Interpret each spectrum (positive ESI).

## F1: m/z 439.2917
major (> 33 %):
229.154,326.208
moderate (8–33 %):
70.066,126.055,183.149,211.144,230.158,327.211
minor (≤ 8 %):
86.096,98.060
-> C22H39N4O5+; most likely C22H38N4O5 as [M+H]+. No structure assigned. Likely class: Polypeptides. Estimated probability 0.98. RT = 3.9 min.
Chance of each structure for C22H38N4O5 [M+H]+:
CC(C)CC(N)C(=O)N1CCCC1C(=O)N1CCCC1C(=O)NC(CC(C)C)C(=O)O 0.09
CCC(C)C(N)C(=O)N1CCCC1C(=O)N1CCCC1C(=O)NC(CC(C)C)C(=O)O (in silico) 0.07
CCC(C)C(NC(=O)C1CCCN1C(=O)C1CCCN1C(=O)C(N)CC(C)C)C(=O)O (in silico) 0.04
CCC(C)C(N)C(=O)N1CCCC1C(=O)N1CCCC1C(=O)NC(C(=O)O)C(C)CC (in silico) 0.04
other 0.76
Fragment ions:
70.066 C4H8N+
86.096 C5H12N+
98.060 C5H8NO+
126.055 C6H8NO2+
183.149 C10H19N2O+
211.144 C11H19N2O2+
229.154 C11H21N2O3+
326.208 C16H28N3O4+

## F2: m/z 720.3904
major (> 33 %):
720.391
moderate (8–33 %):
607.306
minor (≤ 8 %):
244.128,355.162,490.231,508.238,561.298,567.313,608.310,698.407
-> Not annotated. RT = 4.0 min

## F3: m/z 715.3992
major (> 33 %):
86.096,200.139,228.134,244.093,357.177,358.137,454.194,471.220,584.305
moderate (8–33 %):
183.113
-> C31H55N8O11+; most likely C31H54N8O11 as [M+H]+. No structure assigned. Estimated probability 0.99. RT = 4.0 min.
Fragment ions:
86.096 C5H12N+
183.113 C9H15N2O2+
200.139 C9H18N3O2+
228.134 C10H18N3O3+

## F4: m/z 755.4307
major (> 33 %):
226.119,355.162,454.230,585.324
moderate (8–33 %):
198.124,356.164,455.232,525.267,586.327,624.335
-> C34H59N8O11+; most likely C34H58N8O11 as [M+H]+. No structure assigned. Estimated probability 0.91. RT = 4.2 min.
Fragment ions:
198.124 C9H16N3O2+
226.119 C10H16N3O3+
454.230 C20H32N5O7+

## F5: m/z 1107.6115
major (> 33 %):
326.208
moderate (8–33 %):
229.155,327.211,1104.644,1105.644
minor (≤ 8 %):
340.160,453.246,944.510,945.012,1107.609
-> No confident match or formula. RT = 4.9 min

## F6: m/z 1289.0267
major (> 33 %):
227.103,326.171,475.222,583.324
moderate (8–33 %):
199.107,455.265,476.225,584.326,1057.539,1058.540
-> Not annotated. RT = 5.3 min

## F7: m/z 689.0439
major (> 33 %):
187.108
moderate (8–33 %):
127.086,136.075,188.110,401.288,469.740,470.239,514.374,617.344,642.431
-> No confident match or formula. RT = 5.4 min

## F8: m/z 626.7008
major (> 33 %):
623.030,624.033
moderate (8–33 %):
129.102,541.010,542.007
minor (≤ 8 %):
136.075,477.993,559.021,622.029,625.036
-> No confident match or formula. RT = 5.7 min

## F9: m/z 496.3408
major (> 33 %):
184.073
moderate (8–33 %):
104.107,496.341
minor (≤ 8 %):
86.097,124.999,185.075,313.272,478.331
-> Level 3: LPC 16:0 | C24H50NO7P | [M+H]+. RT = 7.1 min.
Fragment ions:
104.107 C5H14NO+
124.999 C2H6O4P+
184.073 C5H15NO4P+
496.341 C24H51NO7P+ precursor

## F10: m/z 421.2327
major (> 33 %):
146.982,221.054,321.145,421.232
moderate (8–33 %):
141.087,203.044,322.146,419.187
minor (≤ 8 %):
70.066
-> Level 2: Tri(butoxyethyl)phosphate | C18H39O7P | [M+Na]+ | CCCCOCCOP(=O)(OCCOCCCC)OCCOCCCC Isomers are not excluded. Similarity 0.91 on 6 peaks. RT = 7.4 min.
Fragment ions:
141.087 C6H14NaO2+
146.982 C2H5NaO4P+
203.044 C6H13NaO4P+
221.054 C6H15NaO5P+
421.232 C18H39NaO7P+ precursor

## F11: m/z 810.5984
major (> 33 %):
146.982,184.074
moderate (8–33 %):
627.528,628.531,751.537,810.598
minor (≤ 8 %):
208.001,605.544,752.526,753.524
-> The ion is C44H86NNaO8P+. Estimated probability 0.95. RT = 7.9 min.
Fragment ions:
146.982 C2H5NaO4P+
605.544 C37H74NaO4+
810.598 C44H86NNaO8P+ precursor

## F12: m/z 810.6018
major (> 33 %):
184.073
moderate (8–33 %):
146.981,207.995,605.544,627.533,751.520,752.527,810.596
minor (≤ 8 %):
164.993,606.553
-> The ion is C44H86NNaO8P+. Estimated probability 0.95. RT = 7.9 min.
Fragment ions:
146.981 C2H5NaO4P+
164.993 C2H7NaO5P+
751.520 C41H77NaO8P+
810.596 C44H86NNaO8P+ precursor

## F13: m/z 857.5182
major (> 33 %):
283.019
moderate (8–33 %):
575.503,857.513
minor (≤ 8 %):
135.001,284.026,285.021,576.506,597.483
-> C43H79NaO13P+; most likely C43H79O13P as [M+Na]+. No structure assigned. Estimated probability 0.99. RT = 8.1 min.
Fragment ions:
283.019 C6H13NaO9P+
575.503 C37H67O4+
857.513 C43H79NaO13P+ precursor

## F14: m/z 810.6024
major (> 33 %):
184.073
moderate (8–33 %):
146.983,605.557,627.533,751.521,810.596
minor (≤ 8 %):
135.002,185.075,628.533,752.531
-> The ion is C44H86NNaO8P+. Estimated probability 0.95. RT = 8.2 min.
Fragment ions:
751.521 C41H77NaO8P+
810.596 C44H86NNaO8P+ precursor

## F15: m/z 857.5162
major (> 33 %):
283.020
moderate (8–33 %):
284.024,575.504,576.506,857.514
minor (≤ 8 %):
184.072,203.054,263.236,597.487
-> C43H79NaO13P+; most likely C43H79O13P as [M+Na]+. No structure assigned. Estimated probability 0.97. RT = 8.7 min.
Fragment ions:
575.504 C37H67O4+
857.514 C43H79NaO13P+ precursor

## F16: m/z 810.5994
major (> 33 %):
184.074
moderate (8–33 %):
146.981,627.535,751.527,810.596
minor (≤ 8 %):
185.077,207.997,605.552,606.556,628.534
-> The ion is C44H86NNaO8P+. Estimated probability 0.95. RT = 8.7 min.
Fragment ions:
146.981 C2H5NaO4P+
627.535 C41H71O4+
810.596 C44H86NNaO8P+ precursor

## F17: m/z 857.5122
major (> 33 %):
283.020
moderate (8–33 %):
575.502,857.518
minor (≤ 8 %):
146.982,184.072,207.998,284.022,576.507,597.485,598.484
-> C43H79NaO13P+; most likely C43H79O13P as [M+Na]+. No structure assigned. Estimated probability 0.96. RT = 9.2 min

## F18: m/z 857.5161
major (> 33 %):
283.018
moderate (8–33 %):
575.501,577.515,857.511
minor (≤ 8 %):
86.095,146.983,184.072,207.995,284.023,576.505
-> C43H79NaO13P+; most likely C43H79O13P as [M+Na]+. No structure assigned. Estimated probability 0.95. RT = 9.2 min.
Fragment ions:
146.983 C4H4O4P+
283.018 C6H13NaO9P+
577.515 C35H70NaO4+
857.511 C43H79NaO13P+ precursor

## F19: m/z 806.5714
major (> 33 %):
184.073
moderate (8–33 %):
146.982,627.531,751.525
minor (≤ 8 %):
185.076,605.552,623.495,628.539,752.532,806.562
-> C46H81NO8P+; most likely C46H80NO8P as [M+H]+. No structure assigned. Likely class: Glycerophospholipids. Estimated probability 0.92. RT = 9.2 min.
Fragment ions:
184.073 C5H15NO4P+
627.531 C41H71O4+
751.525 C43H76O8P+
806.562 C46H81NO8P+ precursor

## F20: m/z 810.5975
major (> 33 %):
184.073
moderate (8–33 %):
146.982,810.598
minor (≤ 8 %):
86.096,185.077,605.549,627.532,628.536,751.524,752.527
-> The ion is C44H86NNaO8P+. Estimated probability 0.95. RT = 9.2 min.
Fragment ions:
146.982 C2H5NaO4P+
751.524 C41H77NaO8P+

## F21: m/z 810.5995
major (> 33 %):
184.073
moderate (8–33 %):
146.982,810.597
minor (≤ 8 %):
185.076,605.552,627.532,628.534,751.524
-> The ion is C44H86NNaO8P+. Estimated probability 0.95. RT = 9.3 min.
Fragment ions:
146.982 C2H5NaO4P+
751.524 C41H77NaO8P+
810.597 C44H86NNaO8P+ precursor

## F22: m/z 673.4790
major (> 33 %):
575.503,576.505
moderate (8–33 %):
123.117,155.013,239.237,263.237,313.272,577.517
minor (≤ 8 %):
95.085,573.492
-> C37H70O8P+; most likely C37H69O8P as [M+H]+. No structure assigned. Estimated probability 0.99. RT = 9.7 min.
Fragment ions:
95.085 C7H11+
123.117 C9H15+
239.237 C16H31O+
263.237 C18H31O+
313.272 C19H37O3+
575.503 C37H67O4+
577.517 C37H69O4+

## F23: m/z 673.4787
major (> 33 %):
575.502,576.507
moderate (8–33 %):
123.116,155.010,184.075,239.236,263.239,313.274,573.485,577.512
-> C37H70O8P+; most likely C37H69O8P as [M+H]+. No structure assigned. Estimated probability 0.98. RT = 9.8 min.
Fragment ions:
123.116 C9H15+
155.010 C3H8O5P+
239.236 C16H31O+
313.274 C19H37O3+
573.485 C37H65O4+
575.502 C37H67O4+

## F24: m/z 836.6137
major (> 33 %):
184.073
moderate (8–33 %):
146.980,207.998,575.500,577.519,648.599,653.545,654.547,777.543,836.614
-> The ion is C46H88NNaO8P+. Likely class: Glycerophospholipids. Another ion of the same compound would help confirm this. Estimated probability 0.91. RT = 10.2 min.
Fragment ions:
207.998 C3H8NNaO6P+
577.519 C37H69O4+
836.614 C46H88NNaO8P+ precursor

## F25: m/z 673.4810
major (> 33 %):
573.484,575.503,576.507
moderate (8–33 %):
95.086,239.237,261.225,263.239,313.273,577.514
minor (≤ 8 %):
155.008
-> C37H70O8P+; most likely C37H69O8P as [M+H]+. No structure assigned. Estimated probability 0.96. RT = 10.3 min.
Fragment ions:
95.086 C7H11+
239.237 C16H31O+
313.273 C19H37O3+
575.503 C37H67O4+

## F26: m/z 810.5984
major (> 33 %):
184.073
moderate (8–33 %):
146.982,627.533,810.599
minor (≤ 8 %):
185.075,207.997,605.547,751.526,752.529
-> The ion is C44H86NNaO8P+. Estimated probability 0.95. RT = 10.3 min.
Fragment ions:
146.982 C2H5NaO4P+
207.997 C3H8NNaO6P+
751.526 C41H77NaO8P+
810.599 C44H86NNaO8P+ precursor

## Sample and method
Source given for the study: food metagenome
Mass spectrometer: maXis
Preparation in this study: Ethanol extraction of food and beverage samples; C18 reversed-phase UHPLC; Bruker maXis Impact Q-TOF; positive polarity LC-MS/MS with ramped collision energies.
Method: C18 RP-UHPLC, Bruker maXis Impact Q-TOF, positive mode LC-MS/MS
Material: food and beverage
Extract: ethanol
Study: Global Foodomics dataset 3500
